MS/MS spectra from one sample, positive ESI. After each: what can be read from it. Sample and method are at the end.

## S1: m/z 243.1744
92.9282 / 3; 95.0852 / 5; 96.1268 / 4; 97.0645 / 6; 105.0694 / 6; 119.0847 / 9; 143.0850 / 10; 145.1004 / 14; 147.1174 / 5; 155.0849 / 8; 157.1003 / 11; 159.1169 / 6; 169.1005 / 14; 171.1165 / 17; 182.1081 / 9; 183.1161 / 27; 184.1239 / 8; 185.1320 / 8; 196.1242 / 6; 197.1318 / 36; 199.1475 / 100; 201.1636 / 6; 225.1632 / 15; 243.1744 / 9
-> The ion is C17H23O+. Confidence 1.00. Retention time: 11.4 min.
Fragment ions: 95.0852 C7H11+; 97.0645 C6H9O+; 105.0694 C8H9+; 119.0847 C9H11+; 143.0850 C11H11+; 145.1004 C11H13+; 155.0849 C12H11+; 157.1003 C12H13+; 159.1169 C12H15+; 169.1005 C13H13+; 171.1165 C13H15+; 183.1161 C14H15+; 185.1320 C14H17+; 197.1318 C15H17+; 199.1475 C15H19+; 201.1636 C15H21+; 225.1632 C17H21+; 243.1744 precursor

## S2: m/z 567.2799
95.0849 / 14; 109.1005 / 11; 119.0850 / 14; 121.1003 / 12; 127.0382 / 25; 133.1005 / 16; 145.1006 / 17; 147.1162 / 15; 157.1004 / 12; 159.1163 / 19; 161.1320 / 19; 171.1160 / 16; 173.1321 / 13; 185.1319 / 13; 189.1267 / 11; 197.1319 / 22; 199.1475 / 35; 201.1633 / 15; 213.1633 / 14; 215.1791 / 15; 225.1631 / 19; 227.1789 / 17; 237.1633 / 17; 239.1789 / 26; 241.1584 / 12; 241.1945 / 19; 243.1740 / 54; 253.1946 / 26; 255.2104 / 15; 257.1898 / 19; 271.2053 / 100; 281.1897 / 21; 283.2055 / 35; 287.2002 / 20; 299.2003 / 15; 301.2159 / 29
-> The ion is C29H43O11+. Confidence 0.96. Retention time: 11.4 min.
Fragment ions: 95.0849 C7H11+; 109.1005 C8H13+; 119.0850 C9H11+; 121.1003 C9H13+; 127.0382 C6H7O3+; 133.1005 C10H13+; 145.1006 C11H13+; 147.1162 C11H15+; 157.1004 C12H13+; 159.1163 C12H15+; 161.1320 C12H17+; 171.1160 C13H15+; 173.1321 C13H17+; 185.1319 C14H17+; 189.1267 C13H17O+; 197.1319 C15H17+; 199.1475 C15H19+; 201.1633 C15H21+; 213.1633 C16H21+; 215.1791 C16H23+; 225.1631 C17H21+; 227.1789 C17H23+; 237.1633 C18H21+; 239.1789 C18H23+; 241.1584 C17H21O+; 241.1945 C18H25+; 243.1740 C17H23O+; 253.1946 C19H25+; 255.2104 C19H27+; 257.1898 C18H25O+; 271.2053 C19H27O+; 281.1897 C20H25O+; 287.2002 C19H27O2+; 301.2159 C20H29O2+

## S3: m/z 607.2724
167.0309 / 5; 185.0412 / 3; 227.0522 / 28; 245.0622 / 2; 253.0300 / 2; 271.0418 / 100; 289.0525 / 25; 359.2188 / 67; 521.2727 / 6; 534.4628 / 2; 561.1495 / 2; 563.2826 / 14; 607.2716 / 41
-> Likely formula C29H44O12 ([M+Na]+, ion C29H44NaO12+). Confidence 0.99. Retention time: 11.4 min.
Fragment ions: 167.0309 C6H8NaO4+; 227.0522 C8H12NaO6+; 271.0418 C9H12NaO8+; 289.0525 C9H14NaO9+; 359.2188 C20H32NaO4+; 521.2727 C28H41O9+; 607.2716 precursor

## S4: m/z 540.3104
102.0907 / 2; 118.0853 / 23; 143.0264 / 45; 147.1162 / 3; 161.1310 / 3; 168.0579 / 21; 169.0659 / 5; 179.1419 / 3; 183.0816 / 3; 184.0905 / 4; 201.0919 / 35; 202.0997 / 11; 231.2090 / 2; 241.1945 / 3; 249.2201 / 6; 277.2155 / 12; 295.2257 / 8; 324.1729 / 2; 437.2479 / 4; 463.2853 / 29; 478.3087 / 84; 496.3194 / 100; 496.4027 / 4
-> Unknown. Retention time: 11.4 min.

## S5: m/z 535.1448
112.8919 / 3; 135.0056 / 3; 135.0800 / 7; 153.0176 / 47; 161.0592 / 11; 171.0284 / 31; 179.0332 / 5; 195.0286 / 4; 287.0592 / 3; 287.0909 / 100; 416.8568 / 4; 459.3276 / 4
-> Likely formula C25H26O13 ([M+H]+, ion C25H27O13+). Likely class: Flavonoids. Confidence 0.97. Retention time: 11.4 min.
Structure candidates for C25H26O13 [M+H]+, most likely first: COc1ccc(C2CC(=O)c3c(O)cc(OC4OC(COC(=O)CC(=O)O)C(O)C(O)C4O)cc3O2)cc1 (in silico): 0.21; other: 0.79
Fragment ions: 135.0800 C9H11O+; 153.0176 C7H5O4+; 161.0592 C10H9O2+; 171.0284 C7H7O5+; 179.0332 C9H7O4+; 287.0909 C16H15O5+

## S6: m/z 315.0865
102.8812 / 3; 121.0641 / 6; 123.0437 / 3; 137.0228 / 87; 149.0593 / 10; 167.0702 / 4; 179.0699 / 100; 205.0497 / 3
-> Likely formula C17H14O6 ([M+H]+, ion C17H15O6+). Confidence 0.75. Retention time: 11.5 min.
Fragment ions: 121.0641 C8H9O+; 137.0228 C7H5O3+; 149.0593 C9H9O2+; 167.0702 C9H11O3+; 179.0699 C10H11O3+

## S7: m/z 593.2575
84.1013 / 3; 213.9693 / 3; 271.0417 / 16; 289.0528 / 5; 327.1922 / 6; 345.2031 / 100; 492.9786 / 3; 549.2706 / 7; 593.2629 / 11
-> Likely formula C28H42O12 ([M+Na]+, ion C28H42NaO12+). Confidence 0.98. Retention time: 11.5 min.
Fragment ions: 271.0417 C9H12NaO8+; 327.1922 C19H28NaO3+; 345.2031 C19H30NaO4+

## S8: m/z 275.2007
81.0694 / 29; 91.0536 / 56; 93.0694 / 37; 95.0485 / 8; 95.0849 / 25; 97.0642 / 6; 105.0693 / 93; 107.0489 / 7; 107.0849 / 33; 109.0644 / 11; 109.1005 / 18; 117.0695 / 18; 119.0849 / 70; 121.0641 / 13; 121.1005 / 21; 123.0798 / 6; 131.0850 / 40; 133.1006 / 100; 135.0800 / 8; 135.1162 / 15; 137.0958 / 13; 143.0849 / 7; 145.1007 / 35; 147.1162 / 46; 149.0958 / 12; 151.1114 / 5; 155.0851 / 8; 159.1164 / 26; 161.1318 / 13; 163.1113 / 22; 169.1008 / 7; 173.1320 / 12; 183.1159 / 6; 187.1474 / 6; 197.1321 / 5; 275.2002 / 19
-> The ion is C18H27O2+. Confidence 1.00. Retention time: 11.5 min.
Fragment ions: 81.0694 C6H9+; 91.0536 C7H7+; 93.0694 C7H9+; 95.0485 C6H7O+; 95.0849 C7H11+; 97.0642 C6H9O+; 105.0693 C8H9+; 107.0489 C7H7O+; 107.0849 C8H11+; 109.0644 C7H9O+; 109.1005 C8H13+; 117.0695 C9H9+; 119.0849 C9H11+; 121.0641 C8H9O+; 121.1005 C9H13+; 123.0798 C8H11O+; 131.0850 C10H11+; 133.1006 C10H13+; 135.0800 C9H11O+; 135.1162 C10H15+; 137.0958 C9H13O+; 143.0849 C11H11+; 145.1007 C11H13+; 147.1162 C11H15+; 149.0958 C10H13O+; 151.1114 C10H15O+; 159.1164 C12H15+; 161.1318 C12H17+; 163.1113 C11H15O+; 173.1320 C13H17+; 187.1474 C14H19+; 197.1321 C15H17+; 275.2002 precursor

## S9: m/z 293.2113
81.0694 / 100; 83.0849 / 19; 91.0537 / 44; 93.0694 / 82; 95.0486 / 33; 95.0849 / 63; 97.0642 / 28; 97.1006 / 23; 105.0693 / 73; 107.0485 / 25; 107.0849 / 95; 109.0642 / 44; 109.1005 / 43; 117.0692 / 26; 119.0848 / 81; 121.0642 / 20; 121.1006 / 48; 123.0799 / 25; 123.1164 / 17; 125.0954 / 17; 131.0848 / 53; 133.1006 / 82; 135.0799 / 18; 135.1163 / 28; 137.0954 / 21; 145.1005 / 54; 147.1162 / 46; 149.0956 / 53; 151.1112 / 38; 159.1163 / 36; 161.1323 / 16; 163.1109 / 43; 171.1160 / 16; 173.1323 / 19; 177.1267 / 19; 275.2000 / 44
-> The ion is C18H29O3+. Confidence 1.00. Retention time: 11.5 min.
Fragment ions: 81.0694 C6H9+; 83.0849 C6H11+; 91.0537 C7H7+; 93.0694 C7H9+; 95.0486 C6H7O+; 95.0849 C7H11+; 97.0642 C6H9O+; 97.1006 C7H13+; 105.0693 C8H9+; 107.0485 C7H7O+; 107.0849 C8H11+; 109.0642 C7H9O+; 109.1005 C8H13+; 117.0692 C9H9+; 119.0848 C9H11+; 121.0642 C8H9O+; 121.1006 C9H13+; 123.0799 C8H11O+; 123.1164 C9H15+; 125.0954 C8H13O+; 131.0848 C10H11+; 133.1006 C10H13+; 135.0799 C9H11O+; 135.1163 C10H15+; 137.0954 C9H13O+; 145.1005 C11H13+; 147.1162 C11H15+; 149.0956 C10H13O+; 151.1112 C10H15O+; 159.1163 C12H15+; 161.1323 C12H17+; 163.1109 C11H15O+; 173.1323 C13H17+; 177.1267 C12H17O+; 275.2000 C18H27O2+

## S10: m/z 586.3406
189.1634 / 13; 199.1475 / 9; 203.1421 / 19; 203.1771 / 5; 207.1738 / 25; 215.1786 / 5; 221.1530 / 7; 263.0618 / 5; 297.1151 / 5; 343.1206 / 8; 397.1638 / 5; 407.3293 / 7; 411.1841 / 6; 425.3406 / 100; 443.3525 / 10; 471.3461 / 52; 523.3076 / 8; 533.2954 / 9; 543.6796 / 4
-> Likely formula C30H48O8S ([M+NH4]+, ion C30H52NO8S+). Likely class: Prenol lipids. Confidence 0.98. Retention time: 11.6 min.
Fragment ions: 189.1634 C14H21+; 199.1475 C15H19+; 203.1421 C14H19O+; 207.1738 C14H23O+; 215.1786 C16H23+; 221.1530 C14H21O2+; 297.1151 C15H21O4S+; 407.3293 C29H43O+; 425.3406 C29H45O2+; 523.3076 C29H47O6S+

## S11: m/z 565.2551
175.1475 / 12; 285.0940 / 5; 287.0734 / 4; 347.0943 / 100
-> Not annotated. Retention time: 11.6 min.

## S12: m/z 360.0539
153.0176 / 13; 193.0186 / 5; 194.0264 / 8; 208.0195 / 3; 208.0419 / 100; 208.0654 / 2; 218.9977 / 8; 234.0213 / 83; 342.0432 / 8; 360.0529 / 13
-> Likely formula C17H13NO6S ([M+H]+, ion C17H14NO6S+). Confidence 0.97. Retention time: 11.6 min.
Fragment ions: 153.0176 C7H5O4+; 194.0264 C9H8NO2S+; 208.0419 C10H10NO2S+; 234.0213 C11H8NO3S+; 360.0529 precursor

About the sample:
Organism: Sorghum bicolor
Mass spectrometer: Orbitrap Fusion
Material: root
Strain: accession PI29
Method: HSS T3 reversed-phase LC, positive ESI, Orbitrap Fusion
Data set: Sorghum Root Metabolomics
